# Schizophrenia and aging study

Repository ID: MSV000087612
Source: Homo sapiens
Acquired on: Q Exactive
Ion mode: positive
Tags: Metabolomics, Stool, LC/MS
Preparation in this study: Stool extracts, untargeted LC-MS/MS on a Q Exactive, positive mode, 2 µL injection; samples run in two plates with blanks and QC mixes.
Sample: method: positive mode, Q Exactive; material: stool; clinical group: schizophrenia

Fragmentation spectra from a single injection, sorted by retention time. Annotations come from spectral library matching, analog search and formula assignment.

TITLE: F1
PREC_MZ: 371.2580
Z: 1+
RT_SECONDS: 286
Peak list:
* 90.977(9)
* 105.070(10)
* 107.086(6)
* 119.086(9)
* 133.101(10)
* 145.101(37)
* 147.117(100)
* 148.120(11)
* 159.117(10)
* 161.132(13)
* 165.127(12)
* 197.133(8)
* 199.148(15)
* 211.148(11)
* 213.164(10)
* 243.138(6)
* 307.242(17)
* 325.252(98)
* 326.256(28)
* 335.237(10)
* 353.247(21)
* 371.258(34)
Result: The ion is C24H35O3+. Class: Steroids and steroid derivatives.
Assigned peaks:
- 371.258: precursor
- 353.247: C24H33O2+ (loss of H2O)
- 335.237: C24H31O+ (loss of 2 H2O)
- 325.252: C23H33O+ (loss of CH2O2)
- 307.242: C23H31+ (loss of CH2O2 + H2O)
- 243.138: C16H19O2+
- 213.164: C16H21+
- 211.148: C16H19+
- 199.148: C15H19+
- 197.133: C15H17+
- 165.127: C11H17O+
- 161.132: C12H17+
- 159.117: C12H15+
- 147.117: C11H15+
- 145.101: C11H13+
- 133.101: C10H13+
- 119.086: C9H11+
- 107.086: C8H11+
- 105.070: C8H9+

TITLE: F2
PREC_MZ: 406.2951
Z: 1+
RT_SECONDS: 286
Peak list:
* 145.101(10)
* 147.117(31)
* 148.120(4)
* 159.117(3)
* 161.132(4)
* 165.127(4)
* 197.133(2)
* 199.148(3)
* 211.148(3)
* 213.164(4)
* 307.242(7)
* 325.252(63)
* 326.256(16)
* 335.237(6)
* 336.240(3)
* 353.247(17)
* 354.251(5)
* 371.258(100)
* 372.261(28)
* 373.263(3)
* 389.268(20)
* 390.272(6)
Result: C24H40NO4+; most likely C24H36O4 as [M+NH4]+. No structure assigned. Class: Steroids and steroid derivatives.
Assigned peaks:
- 389.268: C24H37O4+ (loss of NH3)
- 371.258: C24H35O3+ (loss of H2O + NH3)
- 353.247: C24H33O2+ (loss of 2 H2O + NH3)
- 335.237: C24H31O+ (loss of H9NO3)
- 325.252: C23H33O+ (loss of CH7NO3)
- 307.242: C23H31+ (loss of CH9NO4)
- 165.127: C11H17O+
- 147.117: C11H15+
- 145.101: C11H13+
Chance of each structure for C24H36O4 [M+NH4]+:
- 3,12-Diketocholanic acid, CC(CCC(=O)O)C1CCC2C3CCC4CC(=O)CCC4(C)C3CC(=O)C12C 45%
- 3,7-Diketocholanic acid, CC(CCC(=O)O)C1CCC2C3C(=O)CC4CC(=O)CCC4(C)C3CCC12C 7%
- something else 48%

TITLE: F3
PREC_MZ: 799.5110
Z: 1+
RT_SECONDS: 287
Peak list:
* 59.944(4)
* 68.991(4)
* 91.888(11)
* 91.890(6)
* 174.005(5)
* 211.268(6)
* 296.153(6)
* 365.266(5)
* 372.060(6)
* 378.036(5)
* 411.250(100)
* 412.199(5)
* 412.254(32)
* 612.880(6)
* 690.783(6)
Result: C48H72NaO8+; most likely C24H36O4 as [2M+Na]+. No structure assigned. Class: Steroids and steroid derivatives. Another ion of the same compound would help confirm this.
Assigned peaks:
- 411.250: C24H36NaO4+
- 365.266: C20H38NaO4+

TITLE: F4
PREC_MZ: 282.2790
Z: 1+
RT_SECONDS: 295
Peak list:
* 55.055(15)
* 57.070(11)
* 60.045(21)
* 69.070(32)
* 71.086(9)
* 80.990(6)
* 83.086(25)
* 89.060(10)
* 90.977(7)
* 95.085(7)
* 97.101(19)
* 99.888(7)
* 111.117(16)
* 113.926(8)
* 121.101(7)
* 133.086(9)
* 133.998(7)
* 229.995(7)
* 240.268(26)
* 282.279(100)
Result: The ion is C18H36NO+.
Assigned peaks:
- 282.279: precursor
- 240.268: C16H34N+ (loss of C2H2O)
- 121.101: C9H13+
- 111.117: C8H15+
- 97.101: C7H13+
- 95.085: C7H11+
- 83.086: C6H11+
- 71.086: C5H11+
- 69.070: C5H9+
- 60.045: C2H6NO+
- 57.070: C4H9+
- 55.055: C4H7+
Chance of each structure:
- CCCCCCC=CCCCCCCCCNC(C)=O as [M+H]+ (in silico) 8%
- N-[(2S,3R)-3-hydroxyhexadecan-2-yl]acetamide, CCCCCCCCCCCCCC(O)C(C)NC(C)=O as [M+H-H2O]+ 4%
- something else 88%

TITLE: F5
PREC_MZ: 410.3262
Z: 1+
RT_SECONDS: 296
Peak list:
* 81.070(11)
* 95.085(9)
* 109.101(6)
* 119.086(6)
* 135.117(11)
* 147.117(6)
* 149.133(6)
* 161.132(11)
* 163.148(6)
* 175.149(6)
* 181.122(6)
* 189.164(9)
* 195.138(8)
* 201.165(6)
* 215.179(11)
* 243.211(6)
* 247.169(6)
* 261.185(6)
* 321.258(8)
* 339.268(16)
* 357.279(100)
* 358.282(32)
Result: [M+NH4]+, C24H40O4, CC(CCC(=O)O)C1CCC2C3CCC4CC(O)CCC4(C)C3CC(O)C12C, Deoxycholic acid [level 2] Alternative with the same formula: ChenoDeoxyCholic acid (CC(CCC(=O)O)C1CCC2C3C(O)CC4CC(O)CCC4(C)C3CCC12C). Class: Lipids and lipid-like molecules > Steroids and steroid derivatives.
Assigned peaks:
- 357.279: C24H37O2+ (loss of 2 H2O + NH3)
- 339.268: C24H35O+ (loss of H9NO3)
- 321.258: C24H33+ (loss of H11NO4)
- 215.179: C16H23+
- 201.165: C15H21+
- 195.138: C12H19O2+
- 189.164: C14H21+
- 181.122: C11H17O2+
- 175.149: C13H19+
- 163.148: C12H19+
- 161.132: C12H17+
- 149.133: C11H17+
- 147.117: C11H15+
- 135.117: C10H15+
- 119.086: C9H11+
- 109.101: C8H13+
- 95.085: C7H11+
- 81.070: C6H9+

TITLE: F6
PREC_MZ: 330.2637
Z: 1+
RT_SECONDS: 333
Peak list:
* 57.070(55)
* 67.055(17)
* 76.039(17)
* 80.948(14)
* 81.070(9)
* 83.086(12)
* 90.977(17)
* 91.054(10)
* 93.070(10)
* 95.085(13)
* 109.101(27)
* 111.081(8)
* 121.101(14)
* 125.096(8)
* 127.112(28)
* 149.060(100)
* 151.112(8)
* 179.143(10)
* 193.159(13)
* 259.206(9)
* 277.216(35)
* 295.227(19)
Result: The ion is C18H36NO4+.
Assigned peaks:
- 295.227: C18H31O3+ (loss of H2O + NH3)
- 277.216: C18H29O2+ (loss of 2 H2O + NH3)
- 259.206: C18H27O+ (loss of H9NO3)
- 179.143: C12H19O+
- 151.112: C10H15O+
- 149.060: C9H9O2+
- 127.112: C8H15O+
- 125.096: C8H13O+
- 121.101: C9H13+
- 111.081: C7H11O+
- 109.101: C8H13+
- 95.085: C7H11+
- 93.070: C7H9+
- 91.054: C7H7+
- 83.086: C6H11+
- 81.070: C6H9+
- 76.039: C2H6NO2+
- 67.055: C5H7+
- 57.070: C4H9+

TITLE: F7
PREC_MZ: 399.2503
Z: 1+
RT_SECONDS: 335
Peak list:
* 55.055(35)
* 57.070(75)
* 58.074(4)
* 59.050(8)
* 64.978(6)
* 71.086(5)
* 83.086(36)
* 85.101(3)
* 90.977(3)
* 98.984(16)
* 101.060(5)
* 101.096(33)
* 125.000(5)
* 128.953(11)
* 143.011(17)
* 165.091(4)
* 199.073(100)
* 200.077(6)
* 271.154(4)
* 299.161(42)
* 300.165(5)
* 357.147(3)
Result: The ion is C18H40O7P+. Class: Organic phosphoric acids and derivatives.
Assigned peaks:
- 299.161: C12H28O6P+
- 199.073: C6H16O5P+
- 143.011: C2H8O5P+
- 125.000: C2H6O4P+
- 101.096: C6H13O+
- 101.060: C5H9O2+
- 98.984: H4O4P+
- 83.086: C6H11+
- 71.086: C5H11+
- 59.050: C3H7O+
- 57.070: C4H9+
- 55.055: C4H7+

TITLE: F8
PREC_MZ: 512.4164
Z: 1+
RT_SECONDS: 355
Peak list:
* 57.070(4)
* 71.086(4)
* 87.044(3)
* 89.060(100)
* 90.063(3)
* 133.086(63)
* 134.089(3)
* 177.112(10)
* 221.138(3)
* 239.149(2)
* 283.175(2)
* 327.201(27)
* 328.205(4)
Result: C26H58NO8+; most likely C26H54O8 as [M+NH4]+. No structure assigned. Class: Organooxygen compounds.
Assigned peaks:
- 327.201: C14H31O8+
- 177.112: C8H17O4+
- 133.086: C6H13O3+
- 89.060: C4H9O2+
Chance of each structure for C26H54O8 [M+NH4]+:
- Dodecylheptaglycol, CCCCCCCCCCCCOCCOCCOCCOCCOCCOCCOCCO 30%
- CCCCCCCCCCC(C)OCCOCCOCCOCCOCCOCCOCCO (in silico) 5%
- something else 65%

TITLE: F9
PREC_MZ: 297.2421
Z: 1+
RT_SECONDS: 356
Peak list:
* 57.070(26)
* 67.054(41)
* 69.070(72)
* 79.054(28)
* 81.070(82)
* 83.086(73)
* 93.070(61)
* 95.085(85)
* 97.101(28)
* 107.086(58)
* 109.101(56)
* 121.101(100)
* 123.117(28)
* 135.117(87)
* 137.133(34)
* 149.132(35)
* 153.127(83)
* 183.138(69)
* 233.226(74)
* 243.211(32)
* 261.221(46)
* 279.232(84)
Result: The ion is C18H33O3+.
Assigned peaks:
- 279.232: C18H31O2+ (loss of H2O)
- 261.221: C18H29O+ (loss of 2 H2O)
- 243.211: C18H27+ (loss of 3 H2O)
- 233.226: C17H29+ (loss of CH2O2 + H2O)
- 183.138: C11H19O2+
- 153.127: C10H17O+
- 149.132: C11H17+
- 137.133: C10H17+
- 135.117: C10H15+
- 123.117: C9H15+
- 121.101: C9H13+
- 109.101: C8H13+
- 107.086: C8H11+
- 97.101: C7H13+
- 95.085: C7H11+
- 93.070: C7H9+
- 83.086: C6H11+
- 81.070: C6H9+
- 79.054: C6H7+
- 69.070: C5H9+
- 67.054: C5H7+
- 57.070: C4H9+

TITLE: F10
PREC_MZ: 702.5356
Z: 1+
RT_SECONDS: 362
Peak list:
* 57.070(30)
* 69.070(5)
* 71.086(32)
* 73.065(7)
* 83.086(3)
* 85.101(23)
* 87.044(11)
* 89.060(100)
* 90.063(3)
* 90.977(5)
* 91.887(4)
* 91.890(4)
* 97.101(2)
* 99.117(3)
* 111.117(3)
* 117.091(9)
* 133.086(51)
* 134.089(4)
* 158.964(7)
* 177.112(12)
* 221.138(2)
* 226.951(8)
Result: C35H76NO12+; most likely C35H72O12 as [M+NH4]+. No structure assigned. Class: Organooxygen compounds.
Assigned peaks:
- 177.112: C8H17O4+
- 133.086: C6H13O3+
- 117.091: C6H13O2+
- 89.060: C4H9O2+
- 87.044: C4H7O2+
- 85.101: C6H13+
- 73.065: C4H9O+
- 71.086: C5H11+
- 69.070: C5H9+
- 57.070: C4H9+
Chance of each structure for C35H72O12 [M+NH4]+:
- CCCCCCCCCCCCCOCCOCCOCCOCCOCCOCCOCCOCCOCCOCCOCCO 30%
- CC(C)CCCCCCCCCCOCCOCCOCCOCCOCCOCCOCCOCCOCCOCCOCCO 8%
- something else 62%

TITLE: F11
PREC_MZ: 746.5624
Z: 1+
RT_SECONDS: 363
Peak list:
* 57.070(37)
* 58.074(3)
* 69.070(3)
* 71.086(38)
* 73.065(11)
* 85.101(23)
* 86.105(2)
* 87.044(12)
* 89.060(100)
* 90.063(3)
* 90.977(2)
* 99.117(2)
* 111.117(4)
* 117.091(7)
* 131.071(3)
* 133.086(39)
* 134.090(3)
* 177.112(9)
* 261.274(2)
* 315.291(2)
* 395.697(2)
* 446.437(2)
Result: C37H80NO13+; most likely C37H76O13 as [M+NH4]+. No structure assigned. Class: Organooxygen compounds.
Assigned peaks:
- 177.112: C8H17O4+
- 133.086: C6H13O3+
- 117.091: C6H13O2+
- 111.117: C8H15+
- 89.060: C4H9O2+
- 87.044: C4H7O2+
- 85.101: C6H13+
- 73.065: C4H9O+
- 71.086: C5H11+
- 57.070: C4H9+
Chance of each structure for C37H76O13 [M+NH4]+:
- CCCCCCCCCCCCCOCCOCCOCCOCCOCCOCCOCCOCCOCCOCCOCCOCCO 30%
- CC(C)CCCCCCCCCCOCCOCCOCCOCCOCCOCCOCCOCCOCCOCCOCCOCCO 6%
- something else 64%

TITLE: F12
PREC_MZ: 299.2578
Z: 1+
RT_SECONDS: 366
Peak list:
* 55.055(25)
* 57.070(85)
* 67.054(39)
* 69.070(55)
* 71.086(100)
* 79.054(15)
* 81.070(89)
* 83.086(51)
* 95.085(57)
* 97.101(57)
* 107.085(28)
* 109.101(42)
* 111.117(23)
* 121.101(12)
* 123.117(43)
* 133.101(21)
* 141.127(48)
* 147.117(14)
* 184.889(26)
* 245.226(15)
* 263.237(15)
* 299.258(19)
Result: The ion is C18H35O3+. Class: Fatty Acyls.
Assigned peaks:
- 299.258: precursor
- 263.237: C18H31O+ (loss of 2 H2O)
- 245.226: C18H29+ (loss of 3 H2O)
- 147.117: C11H15+
- 141.127: C9H17O+
- 133.101: C10H13+
- 123.117: C9H15+
- 121.101: C9H13+
- 111.117: C8H15+
- 109.101: C8H13+
- 107.085: C8H11+
- 97.101: C7H13+
- 95.085: C7H11+
- 83.086: C6H11+
- 81.070: C6H9+
- 79.054: C6H7+
- 71.086: C5H11+
- 69.070: C5H9+
- 67.054: C5H7+
- 57.070: C4H9+
- 55.055: C4H7+

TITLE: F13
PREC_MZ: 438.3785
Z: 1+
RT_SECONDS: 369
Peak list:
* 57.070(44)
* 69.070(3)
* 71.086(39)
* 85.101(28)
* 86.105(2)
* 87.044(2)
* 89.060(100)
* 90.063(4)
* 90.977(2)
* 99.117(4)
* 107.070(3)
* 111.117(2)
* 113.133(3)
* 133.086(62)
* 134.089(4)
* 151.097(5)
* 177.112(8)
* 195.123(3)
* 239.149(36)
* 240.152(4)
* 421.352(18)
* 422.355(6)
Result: C23H52NO6+; most likely C23H48O6 as [M+NH4]+. No structure assigned. Class: Organooxygen compounds.
Assigned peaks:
- 421.352: C23H49O6+ (loss of NH3)
- 239.149: C10H23O6+
- 151.097: C6H15O4+
- 85.101: C6H13+
- 71.086: C5H11+
- 57.070: C4H9+
Chance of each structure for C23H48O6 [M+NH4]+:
- 2-[2-[2-[2-(2-tridecoxyethoxy)ethoxy]ethoxy]ethoxy]ethanol, CCCCCCCCCCCCCOCCOCCOCCOCCOCCO 30%
- something else 70%

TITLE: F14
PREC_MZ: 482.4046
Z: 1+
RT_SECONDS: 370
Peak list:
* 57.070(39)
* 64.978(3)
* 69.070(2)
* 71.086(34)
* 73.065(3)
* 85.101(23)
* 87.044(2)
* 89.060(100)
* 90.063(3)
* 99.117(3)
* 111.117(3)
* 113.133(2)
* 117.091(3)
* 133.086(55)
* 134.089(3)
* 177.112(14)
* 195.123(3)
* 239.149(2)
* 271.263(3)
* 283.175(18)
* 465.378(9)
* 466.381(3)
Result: C25H56NO7+; most likely C25H52O7 as [M+NH4]+. No structure assigned. Class: Organooxygen compounds.
Assigned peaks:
- 465.378: C25H53O7+ (loss of NH3)
- 283.175: C12H27O7+
- 85.101: C6H13+
- 71.086: C5H11+
- 57.070: C4H9+
Chance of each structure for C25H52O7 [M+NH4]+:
- CCCCCCCCCCCCCOCCOCCOCCOCCOCCOCCO 30%
- CC(C)CCCCCCCCCCOCCOCCOCCOCCOCCOCCO 11%
- something else 59%

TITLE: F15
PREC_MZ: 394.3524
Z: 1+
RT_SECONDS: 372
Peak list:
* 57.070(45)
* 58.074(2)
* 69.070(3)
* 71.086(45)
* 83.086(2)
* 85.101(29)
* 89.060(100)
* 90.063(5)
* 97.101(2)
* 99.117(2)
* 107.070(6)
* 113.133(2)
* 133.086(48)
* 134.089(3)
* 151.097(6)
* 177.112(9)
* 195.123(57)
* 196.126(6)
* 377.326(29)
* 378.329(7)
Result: C21H48NO5+; most likely C21H44O5 as [M+NH4]+. No structure assigned. Class: Organooxygen compounds.
Assigned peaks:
- 377.326: C21H45O5+ (loss of NH3)
- 195.123: C8H19O5+
- 151.097: C6H15O4+
- 107.070: C4H11O3+
- 85.101: C6H13+
- 71.086: C5H11+
- 57.070: C4H9+
Chance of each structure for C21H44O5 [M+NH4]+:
- 2-[2-[2-(2-tridecoxyethoxy)ethoxy]ethoxy]ethanol, CCCCCCCCCCCCCOCCOCCOCCOCCO 30%
- 2-[2-[2-[2-(11-methyldodecoxy)ethoxy]ethoxy]ethoxy]ethanol, CC(C)CCCCCCCCCCOCCOCCOCCOCCO 5%
- something else 65%

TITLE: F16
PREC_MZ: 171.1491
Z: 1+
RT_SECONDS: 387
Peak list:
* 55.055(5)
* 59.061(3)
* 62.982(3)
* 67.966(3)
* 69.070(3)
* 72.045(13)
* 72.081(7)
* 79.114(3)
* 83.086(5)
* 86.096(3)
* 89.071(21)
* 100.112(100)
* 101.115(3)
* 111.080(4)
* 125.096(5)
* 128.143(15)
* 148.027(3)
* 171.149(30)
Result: C9H19N2O+; most likely C9H18N2O as [M+H]+. No structure assigned.
Assigned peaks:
- 171.149: precursor
- 128.143: C8H18N+ (loss of HNCO)
- 125.096: C8H13O+ (loss of CH6N2)
- 111.080: C7H11O+ (loss of C2H8N2)
- 100.112: C6H14N+ (loss of C3H5NO)
- 89.071: C3H9N2O+ (loss of C6H10)
- 83.086: C6H11+ (loss of C3H8N2O)
- 72.081: C4H10N+ (loss of C5H9NO)
- 72.045: C3H6NO+ (loss of C6H13N)
- 55.055: C4H7+
Chance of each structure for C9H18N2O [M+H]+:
- 3-amino-N-cyclohexylpropanamide, NCCC(=O)NC1CCCCC1 4%
- 1-Cyclohexyl-3-ethylurea, CCNC(=O)NC1CCCCC1 4%
- 2-amino-N-cyclohexylpropanamide, CC(N)C(=O)NC1CCCCC1 3%
- something else 89%

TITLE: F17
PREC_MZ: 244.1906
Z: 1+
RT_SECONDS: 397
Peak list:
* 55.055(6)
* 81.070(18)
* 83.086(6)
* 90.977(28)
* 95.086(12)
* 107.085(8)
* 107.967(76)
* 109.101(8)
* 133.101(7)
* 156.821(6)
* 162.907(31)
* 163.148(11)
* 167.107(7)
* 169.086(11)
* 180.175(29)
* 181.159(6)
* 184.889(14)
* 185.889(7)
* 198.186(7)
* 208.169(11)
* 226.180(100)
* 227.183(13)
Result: C13H26NO3+; most likely C13H25NO3 as [M+H]+. No structure assigned. Class: Fatty Acyls.
Assigned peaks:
- 226.180: C13H24NO2+ (loss of H2O)
- 208.169: C13H22NO+ (loss of 2 H2O)
- 198.186: C12H24NO+ (loss of CH2O2)
- 181.159: C12H21O+ (loss of CH5NO2)
- 180.175: C12H22N+ (loss of CH2O2 + H2O)
- 167.107: C10H15O2+ (loss of C3H11NO)
- 163.148: C12H19+ (loss of CH7NO3)
- 133.101: C10H13+
- 109.101: C8H13+
- 107.085: C8H11+
- 95.086: C7H11+
- 83.086: C6H11+
- 81.070: C6H9+
- 55.055: C4H7+
Chance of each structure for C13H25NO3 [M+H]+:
- 13-amino-13-oxotridecanoic acid, NC(=O)CCCCCCCCCCCC(=O)O (in silico) 13%
- N-Undecanoylglycine, CCCCCCCCCCC(=O)NCC(=O)O 5%
- something else 82%

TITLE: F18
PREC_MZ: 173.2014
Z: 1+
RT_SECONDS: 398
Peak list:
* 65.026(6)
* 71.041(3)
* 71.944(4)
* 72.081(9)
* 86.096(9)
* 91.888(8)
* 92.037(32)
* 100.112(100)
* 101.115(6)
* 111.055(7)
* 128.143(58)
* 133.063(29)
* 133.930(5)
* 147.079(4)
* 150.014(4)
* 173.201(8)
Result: C10H25N2+; most likely C10H24N2 as [M+H]+. No structure assigned. Class: Organonitrogen compounds.
Assigned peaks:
- 173.201: precursor
- 128.143: C8H18N+ (loss of C2H7N)
- 100.112: C6H14N+ (loss of C4H11N)
- 86.096: C5H12N+ (loss of C5H13N)
- 72.081: C4H10N+

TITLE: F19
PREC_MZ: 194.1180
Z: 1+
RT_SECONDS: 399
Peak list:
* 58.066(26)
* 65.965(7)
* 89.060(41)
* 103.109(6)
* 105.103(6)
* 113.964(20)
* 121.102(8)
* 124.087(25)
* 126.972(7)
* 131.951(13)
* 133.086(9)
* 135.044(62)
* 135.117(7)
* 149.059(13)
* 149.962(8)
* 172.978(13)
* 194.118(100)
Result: The ion is C11H16NO2+.
Assigned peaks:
- 194.118: precursor
- 149.059: C9H9O2+ (loss of C2H7N)
- 135.117: C10H15+ (loss of CHNO2)
- 135.044: C8H7O2+ (loss of C3H9N)
- 121.102: C9H13+ (loss of C2H3NO2)
- 58.066: C3H8N+
Chance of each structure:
- (3-carboxyphenyl)methyl-trimethylazanium, C[N+](C)(C)Cc1cccc(C(=O)O)c1 as [M]+ 22%
- (4-carboxyphenyl)methyl-trimethylazanium, C[N+](C)(C)Cc1ccc(C(=O)O)cc1 as [M]+ 17%
- 1,3-Benzodioxolylbutanamine, CCC(N)Cc1ccc2c(c1)OCO2 as [M+H]+ 11%
- C[N+](C)(C)CC(=O)c1ccc(O)cc1 as [M]+ (in silico) 3%
- something else 47%

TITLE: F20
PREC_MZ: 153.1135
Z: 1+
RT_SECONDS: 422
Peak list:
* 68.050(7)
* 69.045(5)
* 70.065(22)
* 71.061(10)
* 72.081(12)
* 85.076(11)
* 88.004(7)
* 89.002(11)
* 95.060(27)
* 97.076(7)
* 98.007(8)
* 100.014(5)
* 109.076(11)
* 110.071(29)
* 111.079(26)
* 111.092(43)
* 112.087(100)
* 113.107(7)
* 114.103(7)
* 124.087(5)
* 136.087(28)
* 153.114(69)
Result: The ion is C7H13N4+.
Assigned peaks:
- 153.114: precursor
- 136.087: C7H10N3+ (loss of NH3)
- 124.087: C6H10N3+ (loss of CH3N)
- 114.103: C5H12N3+ (loss of C2HN)
- 113.107: C6H13N2+ (loss of CN2)
- 112.087: C5H10N3+ (loss of C2H3N)
- 111.092: C6H11N2+ (loss of CH2N2)
- 110.071: C5H8N3+ (loss of C2H5N)
- 109.076: C6H9N2+ (loss of CH4N2)
- 97.076: C5H9N2+ (loss of C2H4N2)
- 95.060: C5H7N2+ (loss of C2H6N2)
- 85.076: C4H9N2+ (loss of C3H4N2)
- 72.081: C4H10N+ (loss of C3H3N3)
- 71.061: C3H7N2+ (loss of C4H6N2)
- 70.065: C4H8N+ (loss of C3H5N3)
- 69.045: C3H5N2+ (loss of C4H8N2)
- 68.050: C4H6N+ (loss of C3H7N3)
